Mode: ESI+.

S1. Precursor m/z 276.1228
81.0708 | 0.06 C6H9+
91.0552 | 0.04 C7H7+
93.0700 | 0.18 C7H9+
95.0501 | 0.05 C6H7O+
109.0659 | 0.04
138.0569 | 0.06
139.0630 | 0.15 C7H9NO2+•
150.0572 | 0.06
162.0575 | 0.06
215.0954 | 0.07
225.0823 | 0.04
229.0739 | 0.15 C13H11NO3+•
230.0819 | 0.08 C13H12NO3+
230.1175 | 0.42 C14H16NO2+
231.1204 | 0.07
240.1020 | 0.12 C15H14NO2+
243.0924 | 0.05
257.1323 | 0.05
258.0877 | 0.05
258.1123 | 1.00 C15H16NO3+
259.1157 | 0.21
276.1263 | 0.04 C15H18NO4+ (precursor)
-> C15H18NO4+; most likely C15H17NO4 as [M+H]+. No structure assigned. RT 3.2 min.

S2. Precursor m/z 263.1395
81.0708 | 0.01 C6H9+
98.0965 | 0.03 C6H12N+
110.0602 | 0.02 C6H8NO+
123.1177 | 0.01
138.0551 | 0.08 C7H8NO2+
149.0725 | 0.01
150.0571 | 0.02
166.0500 | 0.30 C8H8NO3+
167.0534 | 0.03
193.0609 | 0.06 C9H9N2O3+
207.0797 | 0.01
219.1503 | 0.03 C13H19N2O+
263.1390 | 1.00 C14H19N2O3+ (precursor)
-> Ion formula C14H19N2O3+; adduct and structure open. RT 3.4 min.

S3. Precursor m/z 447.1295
85.0296 | 0.03
86.0973 | 0.03
133.0660 | 0.10
136.0631 | 0.04
138.0565 | 0.03
287.0545 | 0.35 C15H11O6+
299.0591 | 0.12
313.0411 | 0.06
313.0758 | 0.10
314.0771 | 0.03
337.0745 | 0.05
351.0925 | 0.10
352.0958 | 0.03
353.0674 | 0.17 C19H13O7+
354.0736 | 0.04
379.0815 | 1.00 C21H15O7+
380.0865 | 0.19
381.0938 | 0.03
397.0926 | 0.24 C21H17O8+
398.1004 | 0.05
411.1158 | 0.04
415.1100 | 0.05
-> C22H23O10+; most likely C22H22O10 as [M+H]+. No structure assigned. RT 3.5 min.

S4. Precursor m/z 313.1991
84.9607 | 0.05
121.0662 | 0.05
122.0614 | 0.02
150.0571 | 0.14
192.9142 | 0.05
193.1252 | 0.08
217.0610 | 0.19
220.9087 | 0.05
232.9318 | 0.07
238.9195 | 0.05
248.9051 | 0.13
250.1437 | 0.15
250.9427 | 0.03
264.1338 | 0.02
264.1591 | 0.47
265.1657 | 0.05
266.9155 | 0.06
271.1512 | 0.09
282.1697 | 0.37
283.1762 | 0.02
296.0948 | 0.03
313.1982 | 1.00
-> No confident match or formula. RT 3.7 min.

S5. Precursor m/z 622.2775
167.0455 | 0.04 C7H7N2O3+
177.0659 | 0.04 C9H9N2O2+
203.0431 | 0.04 C8H6F3N2O+
221.0534 | 0.08
251.0650 | 0.05 C9H10F3N2O3+
278.0745 | 0.17
279.0629 | 0.04
287.0597 | 0.03
288.0591 | 0.05
296.0901 | 0.04
347.1725 | 0.04 C20H22F3N2+
349.1815 | 0.27
350.0667 | 0.03
350.1849 | 0.06
475.2248 | 0.10
493.2343 | 0.72
494.2374 | 0.27
495.2375 | 0.06
577.2521 | 0.06 C31H32F3N6O2+
604.2670 | 0.07 C32H33F3N7O2+
605.2700 | 0.04
622.2770 | 1.00 C32H35F3N7O3+ (precursor)
-> The ion is best explained as C32H35F3N7O3+. RT 3.9 min.

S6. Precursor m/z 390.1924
90.9776 | 0.03
147.1185 | 0.02
149.0235 | 1.00 C8H5O3+
150.0269 | 0.04
167.0340 | 0.11 C8H7O4+
326.1813 | 0.03
344.1859 | 0.05 C20H26NO4+
345.1946 | 0.02
354.1698 | 0.04
372.1806 | 0.14 C21H26NO5+
373.1898 | 0.03
-> Best ion formula, uncertain: C21H28NO6+. RT 3.9 min.

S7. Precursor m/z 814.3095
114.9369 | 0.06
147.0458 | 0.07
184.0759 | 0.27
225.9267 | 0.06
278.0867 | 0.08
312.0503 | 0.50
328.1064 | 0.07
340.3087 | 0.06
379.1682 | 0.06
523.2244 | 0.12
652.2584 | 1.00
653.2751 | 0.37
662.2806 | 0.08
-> Unassigned. RT 4.2 min.

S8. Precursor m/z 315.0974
81.0706 | 0.03
95.0501 | 0.07 C6H7O+
102.0923 | 0.02
109.1025 | 0.02
123.1180 | 0.04
133.1023 | 0.03
141.0564 | 0.02
150.0550 | 0.94 C8H8NO2+
151.0604 | 0.13
166.0502 | 0.20 C8H8NO3+
194.0451 | 0.31 C9H8NO4+
210.1221 | 0.03
232.9321 | 0.11
250.9433 | 0.07
282.0644 | 0.13 C15H10N2O4+•
283.0723 | 0.03
283.1023 | 0.06
297.0865 | 1.00 C16H13N2O4+
298.0893 | 0.21
315.0966 | 0.55 C16H15N2O5+ (precursor)
-> Formula C16H14N2O5 ([M+H]+), rings plus double bonds: 11. No structure assigned. RT 4.4 min.

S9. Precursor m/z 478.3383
84.0445 | 0.18 C4H6NO+
86.0610 | 0.23 C4H8NO+
93.0709 | 0.11 C7H9+
97.0284 | 0.17 C5H5O2+
109.1022 | 0.11 C8H13+
121.1024 | 0.11
140.0703 | 0.23 C7H10NO2+
186.0768 | 0.18 C8H12NO4+
188.0947 | 0.13
204.0894 | 0.11
206.1025 | 1.00 C8H16NO5+
207.1085 | 0.13
322.2792 | 0.10
340.2850 | 0.21 C20H38NO3+
367.2549 | 0.12
382.3000 | 0.10
424.3070 | 0.20 C24H42NO5+
442.3162 | 0.48 C24H44NO6+
443.3192 | 0.17
460.3269 | 0.94 C24H46NO7+
461.3311 | 0.24
478.3379 | 0.39 C24H48NO8+ (precursor)
-> C24H48NO8+; most likely C24H47NO8 as [M+H]+. No structure assigned. RT 4.5 min.

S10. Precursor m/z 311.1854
111.0442 | 0.05 C6H7O2+
153.0550 | 0.10 C8H9O3+
181.0497 | 0.05 C9H9O4+
181.1226 | 0.03
182.0443 | 0.04
191.1070 | 0.04 C12H15O2+
209.1175 | 1.00 C12H17O3+
210.1208 | 0.16
237.1124 | 0.78 C13H17O4+
238.1157 | 0.12
248.9004 | 0.04
255.1228 | 0.16 C13H19O5+
256.1260 | 0.03
266.9112 | 0.03
275.1993 | 0.02
293.1745 | 0.06 C17H25O4+
311.1839 | 0.06 C17H27O5+ (precursor)
-> Best ion formula, uncertain: C17H27O5+. RT 4.5 min.

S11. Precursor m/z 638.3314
79.0553 | 0.06
81.0701 | 0.16 C6H9+
93.0700 | 0.07 C7H9+
95.0856 | 0.14 C7H11+
107.0868 | 0.05
109.1014 | 0.07 C8H13+
119.0861 | 0.03
121.1029 | 0.07
122.0618 | 0.05
135.1187 | 0.04
149.1334 | 0.02
188.0947 | 0.06
220.0374 | 0.37 C7H11NO5P+
221.0431 | 0.03
268.0573 | 0.07 C8H15NO7P+
286.0682 | 0.06 C8H17NO8P+
304.0850 | 0.04
335.2203 | 0.05 C20H31O4+
335.2580 | 1.00 C21H35O3+
336.2614 | 0.25
459.1981 | 0.04
-> C29H53NO12P+; most likely C29H52NO12P as [M+H]+. No structure assigned. RT 4.7 min.

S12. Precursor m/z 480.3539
84.0446 | 0.19 C4H6NO+
86.0602 | 0.24 C4H8NO+
97.0285 | 0.21 C5H5O2+
98.0601 | 0.07 C5H8NO+
102.0551 | 0.08 C4H8NO2+
140.0688 | 0.11
144.0657 | 0.08 C6H10NO3+
186.0763 | 0.15 C8H12NO4+
188.0919 | 0.15 C8H14NO4+
204.0870 | 0.12 C8H14NO5+
206.1025 | 1.00 C8H16NO5+
207.1058 | 0.11
300.2895 | 0.08 C18H38NO2+
324.2897 | 0.16
342.3005 | 0.27 C20H40NO3+
384.3110 | 0.08 C22H42NO4+
426.3219 | 0.17 C24H44NO5+
444.3320 | 0.46 C24H46NO6+
445.3351 | 0.15
462.3426 | 0.92 C24H48NO7+
463.3459 | 0.31
480.3532 | 0.47 C24H50NO8+ (precursor)
-> C24H50NO8+; most likely C24H49NO8 as [M+H]+. No structure assigned. RT 4.8 min.

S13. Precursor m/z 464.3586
81.0701 | 0.14 C6H9+
84.0446 | 0.14 C4H6NO+
95.0856 | 0.21 C7H11+
97.0286 | 0.23 C5H5O2+
102.0551 | 0.12 C4H8NO2+
109.1012 | 0.11 C8H13+
112.9999 | 0.47
169.0261 | 0.39
278.2841 | 0.14
284.2944 | 0.31 C18H38NO+
308.2946 | 0.33
326.3054 | 0.47 C20H40NO2+
327.3092 | 0.12
353.2693 | 0.20 C21H37O4+
368.3163 | 0.12 C22H42NO3+
380.3167 | 0.10 C23H42NO3+
410.3272 | 0.23 C24H44NO4+
428.3372 | 0.73 C24H46NO5+
429.3406 | 0.24
446.3479 | 1.00 C24H48NO6+
447.3505 | 0.40
464.3580 | 0.27 C24H50NO7+ (precursor)
-> C24H50NO7+; most likely C24H49NO7 as [M+H]+. No structure assigned. RT 5.0 min.

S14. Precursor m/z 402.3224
81.0701 | 0.06 C6H9+
83.0856 | 0.04
86.0600 | 0.05 C4H8NO+
87.0442 | 0.08 C4H7O2+
95.0856 | 0.07 C7H11+
98.0601 | 0.04
109.1013 | 0.05 C8H13+
128.0706 | 0.23 C6H10NO2+
146.0813 | 1.00 C6H12NO3+
147.0849 | 0.07
252.2688 | 0.04
264.2681 | 0.05 C18H34N+
270.2784 | 0.05 C17H36NO+
282.2787 | 0.31 C18H36NO+
283.2820 | 0.08
300.2892 | 0.29 C18H38NO2+
301.2926 | 0.07
330.1704 | 0.04
336.2906 | 0.05 C21H38NO2+
366.3005 | 0.05 C22H40NO3+
384.3117 | 0.08 C22H42NO4+
402.3217 | 0.76 C22H44NO5+ (precursor)
-> Best ion formula, uncertain: C22H44NO5+. RT 5.0 min.

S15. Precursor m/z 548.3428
81.0701 | 0.69 C6H9+
83.0857 | 0.31 C6H11+
95.0856 | 0.68 C7H11+
97.1013 | 0.23 C7H13+
107.0855 | 0.16 C8H11+
109.1013 | 0.49 C8H13+
121.1012 | 0.30 C9H13+
123.1169 | 0.32 C9H15+
133.1012 | 0.20 C10H13+
135.1169 | 0.20 C10H15+
147.1170 | 0.16 C11H15+
149.1326 | 0.20 C11H17+
161.1326 | 0.24 C12H17+
163.1482 | 0.19 C12H19+
165.1639 | 0.16 C12H21+
175.1484 | 0.18 C13H19+
245.2264 | 0.79 C18H29+
246.2296 | 0.20
263.2368 | 1.00 C18H31O+
264.2405 | 0.26
337.2735 | 0.81 C21H37O3+
338.2769 | 0.24
-> C27H50NO10+; most likely C27H46O10 as [M+NH4]+. No structure assigned. Likely class: Fatty Acyls. RT 5.2 min.

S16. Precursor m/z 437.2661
81.0700 | 0.18 C6H9+
83.0857 | 0.17 C6H11+
93.0699 | 0.06 C7H9+
95.0855 | 0.20 C7H11+
97.0649 | 0.05 C6H9O+
97.1012 | 0.15 C7H13+
98.9842 | 0.28 H4O4P+
107.0857 | 0.07 C8H11+
109.1012 | 0.13 C8H13+
111.1168 | 0.06 C8H15+
121.1012 | 0.16 C9H13+
123.1168 | 0.05 C9H15+
135.1168 | 0.13 C10H15+
149.1346 | 0.06
155.0104 | 0.70 C3H8O5P+
173.0213 | 0.04 C3H10O6P+
227.2005 | 0.06
247.2420 | 0.09 C18H31+
265.2522 | 0.18 C18H33O+
266.2556 | 0.06
339.2895 | 1.00 C21H39O3+
340.2929 | 0.27
-> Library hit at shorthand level: LPA 18:1 | C21H41O7P | [M+H]+. RT 5.4 min.

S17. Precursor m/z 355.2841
79.0544 | 0.13 C6H7+
81.0701 | 0.56 C6H9+
83.0857 | 0.22 C6H11+
93.0699 | 0.21 C7H9+
95.0856 | 0.47 C7H11+
105.0700 | 0.16 C8H9+
107.0856 | 0.18 C8H11+
109.0648 | 0.17 C7H9O+
109.1012 | 0.29 C8H13+
119.0856 | 0.18 C9H11+
121.1012 | 0.24 C9H13+
123.1168 | 0.18 C9H15+
133.1012 | 0.21 C10H13+
135.1169 | 0.15 C10H15+
147.1169 | 0.21 C11H15+
149.1325 | 0.13 C11H17+
163.1118 | 0.14 C11H15O+
245.2263 | 0.17 C18H29+
263.2368 | 0.18 C18H31O+
275.2002 | 0.65 C18H27O2+
307.2261 | 0.43 C19H31O3+
355.2821 | 1.00 C21H39O4+ (precursor)
-> Level 4: C21H38O4 | [M+H]+. RT 5.5 min.

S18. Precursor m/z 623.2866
95.0866 | 0.07 C7H11+
145.0302 | 0.10
177.0550 | 0.34 C10H9O3+
234.1489 | 0.17 C14H20NO2+
262.1485 | 0.09
273.1959 | 0.21 C17H25N2O+
280.1546 | 0.29 C15H22NO4+
298.1645 | 0.20 C15H24NO5+
340.1825 | 0.11
345.1811 | 0.21 C19H25N2O4+
346.1903 | 0.10 C22H24N3O+
363.1910 | 0.10 C19H27N2O5+
410.2964 | 0.09
452.3103 | 0.06
459.2271 | 0.07 C28H31N2O4+
485.2418 | 0.08
545.2552 | 1.00 C34H33N4O3+
546.2576 | 0.49
573.2512 | 0.26 C35H33N4O4+
574.2513 | 0.11
605.2763 | 0.49 C36H37N4O5+
606.2791 | 0.25
-> C36H39N4O6+; most likely C36H38N4O6 as [M+H]+. No structure assigned. RT 5.9 min.

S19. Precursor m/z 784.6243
81.0701 | 0.05 C6H9+
86.0966 | 0.12 C5H12N+
93.0700 | 0.04
94.0653 | 0.04 C6H8N+
95.0857 | 0.04 C7H11+
105.0700 | 0.03
107.0854 | 0.03
119.0855 | 0.03
121.1013 | 0.04
124.0872 | 0.09
124.9999 | 0.07 C2H6O4P+
184.0735 | 1.00 C5H15NO4P+
185.0769 | 0.09
245.2266 | 0.03
250.2530 | 0.06 C17H32N+
262.2528 | 0.74 C18H32N+
263.2563 | 0.15
280.2631 | 0.05 C18H34NO+
586.5559 | 0.09 C39H72NO2+
587.5601 | 0.04
604.5691 | 0.04
605.5703 | 0.03
-> Formula only (level 4): ion C45H87NO7P+; adduct uncertain. RT 5.9 min.

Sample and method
Organism: Zea mays
Instrument: Q-Exactive
Study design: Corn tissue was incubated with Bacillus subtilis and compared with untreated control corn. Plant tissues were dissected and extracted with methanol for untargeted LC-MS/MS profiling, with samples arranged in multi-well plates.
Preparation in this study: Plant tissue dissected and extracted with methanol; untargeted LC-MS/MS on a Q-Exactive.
Material: corn plant tissue
Treatment: untreated control
Extract: methanol
Project: Corn-Bacillus Interaction V
MassIVE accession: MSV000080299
